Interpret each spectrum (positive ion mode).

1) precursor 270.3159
270.3156 100 precursor
187.2211 3
186.2218 38 C12H28N+ loss of C6H12
185.2091 2
184.2070 3
102.1269 4 C6H16N+
Annotation: Composition C18H40N+; not identified further. Class: Organonitrogen compounds. Confidence 1.00. RT = 6.2 min

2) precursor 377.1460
377.1483 18 precursor
244.0926 6
243.0877 100 C12H11N4O2+ (piece *n1c2nc(=O)[nH]c(=O)c-2nc2cc(C)c(C)cc21)
216.0785 8
200.0827 5 C11H10N3O+
198.0669 8 C11H8N3O+
172.0861 15 C10H10N3+
99.0430 6
Annotation: [M+H]+ of Riboflavin (C17H20N4O6); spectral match. Cc1cc2nc3c(=O)[nH]c(=O)nc-3n(CC(O)C(O)C(O)CO)c2cc1C. Belongs to Organoheterocyclic compounds > Pteridines and derivatives. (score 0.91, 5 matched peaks). RT = 2.8 min

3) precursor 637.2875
619.2769 25 C33H39N4O8+ loss of H2O
478.2002 28 C31H28NO4+
453.2208 31
452.2173 100 C25H30N3O5+
339.1336 18 C19H19N2O4+
337.1189 27 C19H17N2O4+
313.1558 16 C18H21N2O3+
312.1467 24 C18H20N2O3+•
311.1398 74 C18H19N2O3+
166.0861 31 C9H12NO2+
Annotation: Likely formula C33H40N4O9 ([M+H]+, ion C33H41N4O9+). Confidence 0.94. RT = 3.5 min.
Candidates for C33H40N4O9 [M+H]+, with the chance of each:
CC1=C(CCC(=O)O)C(=Cc2[nH]c(CC3NC(=O)C(C(O)CO)=C3C)c(C)c2CCC(=O)O)N=C1C=C1NC(=O)C(C)=C1CCO (in silico) 0.06
Cc1c(C=O)[nH]c(Cc2[nH]c3c(c2C)C(=O)C(C(=O)O)C3c2[nH]c(CC3NC(=O)C(CO)C3C)c(C)c2CCC(=O)O)c1CCO (in silico) 0.04
not listed 0.90

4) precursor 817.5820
374.2775 16
373.2739 59 C24H37O3+
356.2669 26
355.2635 100 C24H35O2+
337.2530 12 C24H33O+
159.1171 5 C12H15+
Annotation: Composition C48H81O10+; not identified further. Class: Steroids and steroid derivatives. Confidence 1.00. RT = 4.8 min.
Candidates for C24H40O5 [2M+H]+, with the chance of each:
cholic acid, CC(CCC(=O)O)C1CCC2C3C(O)CC4CC(O)CCC4(C)C3CC(O)C12C 0.30
not listed 0.70

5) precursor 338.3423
338.3433 72 precursor
149.1322 66 C11H17+
135.1171 76 C10H15+
121.1014 64 C9H13+
114.0915 56 C6H12NO+
107.0852 72 C8H11+
100.0759 58 C5H10NO+
97.1014 100 C7H13+
95.0855 79 C7H11+
83.0855 95 C6H11+
Annotation: Composition C22H44NO+; not identified further. Class: Fatty Acyls. Confidence 1.00. RT = 9.2 min

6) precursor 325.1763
325.1757 100 precursor
307.1660 9 C16H23N2O4+ loss of H2O
225.1237 33 C11H17N2O3+
207.1136 9 C11H15N2O2+
126.0553 11 C6H8NO2+
101.0587 5 C5H9O2+
Annotation: Likely formula C16H24N2O5 ([M+H]+, ion C16H25N2O5+). Confidence 0.85. RT = 2.8 min.
Candidates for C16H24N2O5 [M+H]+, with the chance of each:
CC(C)(C)OC(=O)NC(CO)CNC(=O)OCc1ccccc1 0.45
Z-DAP(BOC)-OL, CC(C)(C)OC(=O)NCC(CO)NC(=O)OCc1ccccc1 0.19
not listed 0.36

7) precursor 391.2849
355.2628 51 C24H35O2+ loss of 2 H2O
337.2511 21 C24H33O+ loss of 3 H2O
310.2606 24
309.2579 100 C23H33+ loss of CH6O4
215.1807 23
213.1644 20 C16H21+
201.1636 27 C15H21+
199.1491 29 C15H19+
149.1327 24 C11H17+
145.1009 68 C11H13+
Annotation: [M+H]+ of 12-Ketolithocholic acid (C24H38O4); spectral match. CC(CCC(=O)O)C1CCC2C3CCC4CC(O)CCC4(C)C3CC(=O)C12C. Belongs to Steroids and steroid derivatives. RT = 5.7 min

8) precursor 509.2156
430.2612 7
429.2613 35 C24H38NaO5+ loss of SO3
412.2565 25 C24H37NaO4+•
411.2501 100 C24H36NaO4+ loss of H2O4S
Annotation: Likely formula C24H38O8S ([M+Na]+, ion C24H38NaO8S+). Class: Steroids and steroid derivatives. Confidence 0.99. RT = 4.5 min.
Candidates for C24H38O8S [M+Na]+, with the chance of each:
CC(CCC(=O)O)C1CCC2C3C(O)CC4CC(OS(=O)(=O)O)CCC4(C)C3CC(=O)C12C (in silico) 0.13
CC(CCC(=O)O)C1CCC2C3C(OS(=O)(=O)O)CC4CC(=O)CCC4(C)C3CC(O)C12C 0.13
CC(CCC(=O)O)C1CCC2C3C(=O)CC4CC(O)CCC4(C)C3CC(OS(=O)(=O)O)C12C (in silico) 0.03
not listed 0.71

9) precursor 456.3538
439.3273 8 C22H47O8+ loss of NH3
327.2027 13 C14H31O8+
201.1861 11
177.1129 23 C8H17O4+
157.1606 12
133.0859 77 C6H13O3+
121.1019 11 C9H13+
113.1324 16 C8H17+
89.0598 100 C4H9O2+
71.0857 13 C5H11+
Annotation: Likely formula C22H46O8 ([M+NH4]+, ion C22H50NO8+). Class: Organooxygen compounds. Confidence 0.97. RT = 5.8 min.
Candidates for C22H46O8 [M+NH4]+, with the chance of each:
CCCCCCCCOCCOCCOCCOCCOCCOCCOCCO 0.50
CCCCC(CC)COCCOCCOCCOCCOCCOCCOCCO 0.07
not listed 0.43

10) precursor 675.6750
339.3446 24
338.3427 100 C22H44NO+
322.3204 8
321.3161 31 C22H41O+
303.3067 15
149.1322 5 C11H17+
135.1156 4
128.1071 5 C7H14NO+
97.0992 5
83.0849 6 C6H11+
Annotation: Composition C44H87N2O2+; not identified further. Class: Fatty Acyls. Confidence 0.99. RT = 9.2 min

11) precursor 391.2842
356.2642 31
355.2635 100 C24H35O2+ loss of 2 H2O
337.2508 47 C24H33O+ loss of 3 H2O
199.1476 28 C15H19+
161.1322 66 C12H17+
159.1170 72 C12H15+
147.1167 30 C11H15+
135.1174 48 C10H15+
133.1012 35 C10H13+
121.1025 25
Annotation: Likely formula C24H38O4 ([M+H]+, ion C24H39O4+). Class: Steroids and steroid derivatives. Confidence 0.80. RT = 4.8 min.
Candidates, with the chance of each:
CC(CCC(=O)O)C1CCC2C3CC(=O)C4CC(O)CCC4(C)C3CCC12C as [M+H]+ 0.16
3beta,7beta-Dihydroxychol-5-en-24-oic Acid, CC(CCC(=O)O)C1CCC2C3C(O)C=C4CC(O)CCC4(C)C3CCC12C as [M+H]+ 0.06
Muricholic acid, CC(CCC(=O)O)C1CCC2C3C(O)C(O)C4CC(O)CCC4(C)C3CCC12C as [M+H-H2O]+ 0.04
12alpha-hydroxy-3-oxo-5beta-cholan-24-oate, CC(CCC(=O)O)C1CCC2C3CCC4CC(=O)CCC4(C)C3CC(O)C12C as [M+H]+ 0.04
not listed 0.70

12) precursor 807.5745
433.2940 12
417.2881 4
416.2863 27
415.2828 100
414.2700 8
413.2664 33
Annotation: Composition C48H80NaO8+; not identified further. Class: Steroids and steroid derivatives. Confidence 1.00. RT = 6.0 min

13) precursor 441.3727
423.3618 67 C30H47O+ loss of H2O
203.1808 77
189.1638 66 C14H21+
175.1475 77 C13H19+
163.1479 100 C12H19+
161.1324 64 C12H17+
147.1176 68 C11H15+
135.1167 65 C10H15+
121.1011 70 C9H13+
95.0850 95 C7H11+
Annotation: [M+H]+ of Soyaspongenol C (C30H48O2); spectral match. CC1(C)C=CC2(C)CCC3(C)C(=CCC4C5(C)CCC(O)C(C)(CO)C5CCC43C)C2C1. Compound class: Prenol lipids. RT = 7.3 min

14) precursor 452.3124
452.3108 100 precursor
407.3102 9
406.3052 43 C23H40N3O3+ loss of CH2O2
173.1320 9 C13H17+
156.0764 46 C6H10N3O2+
110.0716 59 C5H8N3+
95.0597 6 C5H7N2+
83.0599 6 C4H7N2+
Annotation: Likely formula C24H41N3O5 ([M+H]+, ion C24H42N3O5+). Class: Carboxylic acids and derivatives. Confidence 0.95. RT = 4.3 min.
Candidates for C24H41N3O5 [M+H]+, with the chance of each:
O=C(O)CCCCCCCCCCCCCCCCC(=O)NC(Cc1cnc[nH]1)C(=O)O (in silico) 0.12
O=C(CCCCCCCC1OC1CCCCCCCCO)NC(Cc1cnc[nH]1)C(=O)O (in silico) 0.04
not listed 0.84

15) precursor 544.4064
245.2137 29 C17H27N+•
239.1435 14 C17H19O+
177.1131 50
157.1573 14
133.0862 100 C6H13O3+
89.0602 43 C4H9O2+
Annotation: Composition C26H58NO10+; not identified further. Class: Organooxygen compounds. Confidence 1.00. RT = 5.9 min

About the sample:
Organism or sample type: Mus musculus
Mass spectrometer: maXis
Study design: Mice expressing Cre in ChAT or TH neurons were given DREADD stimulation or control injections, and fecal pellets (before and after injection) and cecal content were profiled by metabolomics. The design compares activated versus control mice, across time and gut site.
Extract: 50% methanol
Genotype: TH-Cre
Time: pre-injection day 1
Material: fecal pellet
Treatment: control (no stimulation)
Method: C18 UHPLC maXis positive
Latitude and longitude as deposited: 34.15 N, 118.14 W
Data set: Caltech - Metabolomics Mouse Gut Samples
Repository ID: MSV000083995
